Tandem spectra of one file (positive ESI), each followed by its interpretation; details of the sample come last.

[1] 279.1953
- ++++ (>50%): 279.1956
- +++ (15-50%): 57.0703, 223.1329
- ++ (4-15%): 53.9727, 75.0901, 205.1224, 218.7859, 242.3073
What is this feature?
Composition C17H27O3+; not identified further. Estimated probability 0.97. RT = 509 s.
Annotated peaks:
  279.1956: C17H27O3+ precursor
  223.1329: C13H19O3+ loss of C4H8
  205.1224: C13H17O2+ loss of C4H10O
  57.0703: C4H9+

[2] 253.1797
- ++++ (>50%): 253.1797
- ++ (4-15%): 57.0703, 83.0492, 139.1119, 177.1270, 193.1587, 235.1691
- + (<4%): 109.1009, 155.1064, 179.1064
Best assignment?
Ion C15H25O3+, likely [M+H]+ of C15H24O3; structure open. Estimated probability 0.88. RT = 510 s.
Annotated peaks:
  253.1797: C15H25O3+ precursor
  235.1691: C15H23O2+ loss of H2O
  193.1587: C13H21O+ loss of C2H4O2
  179.1064: C11H15O2+ loss of C4H10O
  177.1270: C12H17O+ loss of C3H8O2
  155.1064: C9H15O2+ loss of C6H10O
  139.1119: C9H15O+
  109.1009: C8H13+
  83.0492: C5H7O+
  57.0703: C4H9+

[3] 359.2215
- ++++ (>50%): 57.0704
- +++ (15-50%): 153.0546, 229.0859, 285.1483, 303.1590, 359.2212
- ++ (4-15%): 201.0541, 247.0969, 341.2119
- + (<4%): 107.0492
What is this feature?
Composition C22H31O4+; not identified further. Estimated probability 0.99. RT = 511 s.
Annotated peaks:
  359.2212: C22H31O4+ precursor
  341.2119: C22H29O3+ loss of H2O
  303.1590: C18H23O4+ loss of C4H8
  285.1483: C18H21O3+ loss of C4H10O
  247.0969: C14H15O4+
  229.0859: C14H13O3+
  201.0541: C12H9O3+
  153.0546: C8H9O3+
  57.0704: C4H9+

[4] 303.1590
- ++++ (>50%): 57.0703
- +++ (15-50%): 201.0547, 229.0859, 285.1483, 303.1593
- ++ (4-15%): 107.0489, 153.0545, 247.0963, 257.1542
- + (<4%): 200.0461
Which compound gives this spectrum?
Composition C18H23O4+; not identified further. Estimated probability 0.99. RT = 513 s.
Annotated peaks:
  303.1593: C18H23O4+ precursor
  285.1483: C18H21O3+ loss of H2O
  257.1542: C17H21O2+ loss of CH2O2
  247.0963: C14H15O4+ loss of C4H8
  229.0859: C14H13O3+ loss of C4H10O
  201.0547: C12H9O3+
  153.0545: C8H9O3+
  107.0489: C7H7O+
  57.0703: C4H9+

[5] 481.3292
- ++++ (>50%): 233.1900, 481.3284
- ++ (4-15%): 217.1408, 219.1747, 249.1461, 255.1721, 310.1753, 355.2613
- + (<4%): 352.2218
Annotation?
Unknown. RT = 513 s

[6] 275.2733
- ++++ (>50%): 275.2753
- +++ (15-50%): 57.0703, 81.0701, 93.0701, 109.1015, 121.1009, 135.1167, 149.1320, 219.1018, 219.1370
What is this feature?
Best ion formula, uncertain: C20H35+. Estimated probability 0.85. RT = 514 s.
Annotated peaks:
  275.2753: C20H35+ precursor
  149.1320: C11H17+
  135.1167: C10H15+
  121.1009: C9H13+
  109.1015: C8H13+
  93.0701: C7H9+
  81.0701: C6H9+
  57.0703: C4H9+

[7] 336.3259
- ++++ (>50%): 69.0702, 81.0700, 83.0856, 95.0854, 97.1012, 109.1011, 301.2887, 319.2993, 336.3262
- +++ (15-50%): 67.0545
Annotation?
Ion C22H42NO+, likely [M+H]+ of C22H41NO; structure open. Estimated probability 0.93. RT = 520 s.
Annotated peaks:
  336.3262: C22H42NO+ precursor
  319.2993: C22H39O+ loss of NH3
  301.2887: C22H37+ loss of H2O + NH3
  109.1011: C8H13+
  97.1012: C7H13+
  95.0854: C7H11+
  83.0856: C6H11+
  81.0700: C6H9+
  69.0702: C5H9+
  67.0545: C5H7+

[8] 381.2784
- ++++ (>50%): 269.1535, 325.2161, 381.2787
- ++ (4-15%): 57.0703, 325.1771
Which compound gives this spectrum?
Precursor ion composition C26H37O2+; no structure assigned. RT = 524 s.
Annotated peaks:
  381.2787: C26H37O2+ precursor
  325.2161: C22H29O2+ loss of C4H8
  269.1535: C18H21O2+
  57.0703: C4H9+

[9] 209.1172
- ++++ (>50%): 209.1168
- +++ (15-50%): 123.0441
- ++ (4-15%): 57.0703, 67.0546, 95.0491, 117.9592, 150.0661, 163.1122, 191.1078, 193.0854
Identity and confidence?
Composition C12H17O3+; not identified further. Estimated probability 1.00. RT = 527 s.
Annotated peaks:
  209.1168: C12H17O3+ precursor
  193.0854: C11H13O3+ loss of CH4
  163.1122: C11H15O+ loss of CH2O2
  123.0441: C7H7O2+ loss of C5H10O
  95.0491: C6H7O+
  67.0546: C5H7+
  57.0703: C4H9+

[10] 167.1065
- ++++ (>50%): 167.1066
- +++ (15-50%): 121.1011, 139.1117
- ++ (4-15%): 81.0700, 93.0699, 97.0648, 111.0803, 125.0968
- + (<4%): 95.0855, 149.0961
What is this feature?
Composition C10H15O2+; not identified further. Estimated probability 1.00. RT = 530 s.
Annotated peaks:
  167.1066: C10H15O2+ precursor
  149.0961: C10H13O+ loss of H2O
  139.1117: C9H15O+ loss of CO
  125.0968: C8H13O+ loss of C2H2O
  121.1011: C9H13+ loss of CH2O2
  111.0803: C7H11O+ loss of C3H4O
  97.0648: C6H9O+ loss of C4H6O
  95.0855: C7H11+ loss of C3H4O2
  93.0699: C7H9+ loss of C3H6O2
  81.0700: C6H9+ loss of C4H6O2

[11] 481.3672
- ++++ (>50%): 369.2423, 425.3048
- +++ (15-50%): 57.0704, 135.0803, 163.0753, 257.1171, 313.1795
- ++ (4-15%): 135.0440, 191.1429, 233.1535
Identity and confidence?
Best ion formula, uncertain: C32H49O3+. Estimated probability 0.69. RT = 533 s.
Annotated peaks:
  425.3048: C28H41O3+ loss of C4H8
  369.2423: C24H33O3+
  313.1795: C20H25O3+
  257.1171: C16H17O3+
  233.1535: C15H21O2+
  191.1429: C13H19O+
  163.0753: C10H11O2+
  135.0803: C9H11O+
  135.0440: C8H7O2+
  57.0704: C4H9+

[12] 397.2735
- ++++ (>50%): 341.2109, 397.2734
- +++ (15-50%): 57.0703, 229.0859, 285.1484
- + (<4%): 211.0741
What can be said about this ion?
Composition C26H37O3+; not identified further. Estimated probability 0.99. RT = 533 s.
Annotated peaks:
  397.2734: C26H37O3+ precursor
  341.2109: C22H29O3+ loss of C4H8
  285.1484: C18H21O3+
  229.0859: C14H13O3+
  57.0703: C4H9+

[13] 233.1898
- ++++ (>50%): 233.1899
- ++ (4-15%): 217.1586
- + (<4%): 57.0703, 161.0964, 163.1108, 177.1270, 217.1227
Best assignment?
Composition C16H25O+; not identified further. Estimated probability 0.99. RT = 536 s.
Annotated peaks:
  233.1899: C16H25O+ precursor
  217.1586: C15H21O+ loss of CH4
  177.1270: C12H17O+ loss of C4H8
  163.1108: C11H15O+ loss of C5H10
  161.0964: C11H13O+ loss of C5H12
  57.0703: C4H9+

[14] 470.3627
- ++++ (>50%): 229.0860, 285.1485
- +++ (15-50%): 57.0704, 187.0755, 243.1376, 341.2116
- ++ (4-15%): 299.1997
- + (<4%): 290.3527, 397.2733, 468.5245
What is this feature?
Ion C30H48NO3+, likely [M+NH4]+ of C30H44O3; structure open. Estimated probability 0.92. RT = 536 s.
Annotated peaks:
  341.2116: C22H29O3+
  299.1997: C20H27O2+
  285.1485: C18H21O3+
  243.1376: C16H19O2+
  229.0860: C14H13O3+
  187.0755: C12H11O2+
  57.0704: C4H9+

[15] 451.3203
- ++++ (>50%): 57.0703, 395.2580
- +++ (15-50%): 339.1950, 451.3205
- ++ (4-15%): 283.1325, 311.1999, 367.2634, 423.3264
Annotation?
Composition C30H43O3+; not identified further. Estimated probability 0.99. RT = 546 s.
Annotated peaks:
  451.3205: C30H43O3+ precursor
  423.3264: C29H43O2+ loss of CO
  395.2580: C26H35O3+ loss of C4H8
  367.2634: C25H35O2+ loss of C5H8O
  339.1950: C22H27O3+
  311.1999: C21H27O2+
  283.1325: C18H19O3+
  57.0703: C4H9+

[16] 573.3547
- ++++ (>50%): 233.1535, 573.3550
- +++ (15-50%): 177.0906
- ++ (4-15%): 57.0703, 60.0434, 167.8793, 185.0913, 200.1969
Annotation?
Unassigned. RT = 564 s

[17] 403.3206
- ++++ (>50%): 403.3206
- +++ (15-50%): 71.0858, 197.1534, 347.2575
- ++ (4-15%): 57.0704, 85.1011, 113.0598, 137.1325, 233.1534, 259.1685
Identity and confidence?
Composition C26H43O3+; not identified further. Estimated probability 0.99. RT = 567 s.
Annotated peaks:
  403.3206: C26H43O3+ precursor
  347.2575: C22H35O3+ loss of C4H8
  259.1685: C17H23O2+
  233.1534: C15H21O2+
  197.1534: C12H21O2+
  137.1325: C10H17+
  113.0598: C6H9O2+
  85.1011: C6H13+
  71.0858: C5H11+
  57.0704: C4H9+

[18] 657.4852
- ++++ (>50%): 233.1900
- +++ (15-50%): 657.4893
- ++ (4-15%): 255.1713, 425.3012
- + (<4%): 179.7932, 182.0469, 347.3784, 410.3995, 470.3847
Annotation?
No annotation. RT = 569 s

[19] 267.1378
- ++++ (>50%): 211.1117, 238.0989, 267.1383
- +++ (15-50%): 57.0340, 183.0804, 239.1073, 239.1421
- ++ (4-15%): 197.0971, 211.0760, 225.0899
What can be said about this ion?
Composition C18H19O2+; not identified further. Estimated probability 0.99. RT = 586 s.
Annotated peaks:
  267.1383: C18H19O2+ precursor
  239.1421: C17H19O+ loss of CO
  239.1073: C16H15O2+ loss of C2H4
  238.0989: C16H14O2+•
  211.1117: C15H15O+ loss of C3H4O
  211.0760: C14H11O2+ loss of C4H8
  183.0804: C13H11O+ loss of C5H8O
  57.0340: C3H5O+

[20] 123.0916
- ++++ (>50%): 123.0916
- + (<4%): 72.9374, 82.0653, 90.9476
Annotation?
Composition C7H11N2+; not identified further. Estimated probability 1.00. RT = 706 s.
Annotated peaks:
  123.0916: C7H11N2+ precursor
  82.0653: C5H8N+ loss of C2H3N

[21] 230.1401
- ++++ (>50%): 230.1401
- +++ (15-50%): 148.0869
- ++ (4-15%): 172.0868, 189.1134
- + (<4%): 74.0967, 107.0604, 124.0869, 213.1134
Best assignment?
Composition C12H16N5+; not identified further. Likely class: Diazines. Estimated probability 1.00. RT = 709 s.
Annotated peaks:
  230.1401: C12H16N5+ precursor
  213.1134: C12H13N4+ loss of NH3
  189.1134: C10H13N4+ loss of C2H3N
  172.0868: C10H10N3+ loss of C2H6N2
  148.0869: C8H10N3+ loss of C4H6N2
  124.0869: C6H10N3+
  107.0604: C6H7N2+

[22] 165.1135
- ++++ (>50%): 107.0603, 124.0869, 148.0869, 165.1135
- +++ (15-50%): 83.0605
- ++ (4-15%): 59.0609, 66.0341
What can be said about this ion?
Composition C8H13N4+; not identified further. Estimated probability 1.00. RT = 709 s.
Annotated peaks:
  165.1135: C8H13N4+ precursor
  148.0869: C8H10N3+ loss of NH3
  124.0869: C6H10N3+ loss of C2H3N
  107.0603: C6H7N2+ loss of C2H6N2
  83.0605: C4H7N2+ loss of C4H6N2
  66.0341: C4H4N+ loss of C4H9N3
  59.0609: C2H7N2+

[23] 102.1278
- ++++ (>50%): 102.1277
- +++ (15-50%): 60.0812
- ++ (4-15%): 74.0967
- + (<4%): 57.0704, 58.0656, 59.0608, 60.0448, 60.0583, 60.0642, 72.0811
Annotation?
Composition C6H16N+; not identified further. Likely class: Organonitrogen compounds. Estimated probability 1.00. RT = 709 s.
Annotated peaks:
  102.1277: C6H16N+ precursor
  74.0967: C4H12N+ loss of C2H4
  72.0811: C4H10N+ loss of C2H6
  60.0812: C3H10N+ loss of C3H6
  58.0656: C3H8N+ loss of C3H8
  57.0704: C4H9+ loss of C2H7N

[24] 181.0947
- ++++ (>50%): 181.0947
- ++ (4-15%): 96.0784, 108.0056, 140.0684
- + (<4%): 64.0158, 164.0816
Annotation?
Ion C7H14N2NaO2+, likely [M+Na]+ of C7H14N2O2; structure open. Estimated probability 0.97. RT = 710 s.
Chance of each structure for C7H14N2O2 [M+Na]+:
  N-(diethylcarbamoyl)acetamide, CCN(CC)C(=O)NC(C)=O (14%)
  other (86%)
Annotated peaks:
  181.0947: C7H14N2NaO2+ precursor
  140.0684: C5H11NNaO2+ loss of C2H3N
  108.0056: C3H3NNaO2+ loss of C4H11N
  96.0784: C4H11NNa+ loss of C3H3NO2
  64.0158: C2H3NNa+

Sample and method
Source given for the study: environmental samples
Mass spectrometer: Q Exactive
Run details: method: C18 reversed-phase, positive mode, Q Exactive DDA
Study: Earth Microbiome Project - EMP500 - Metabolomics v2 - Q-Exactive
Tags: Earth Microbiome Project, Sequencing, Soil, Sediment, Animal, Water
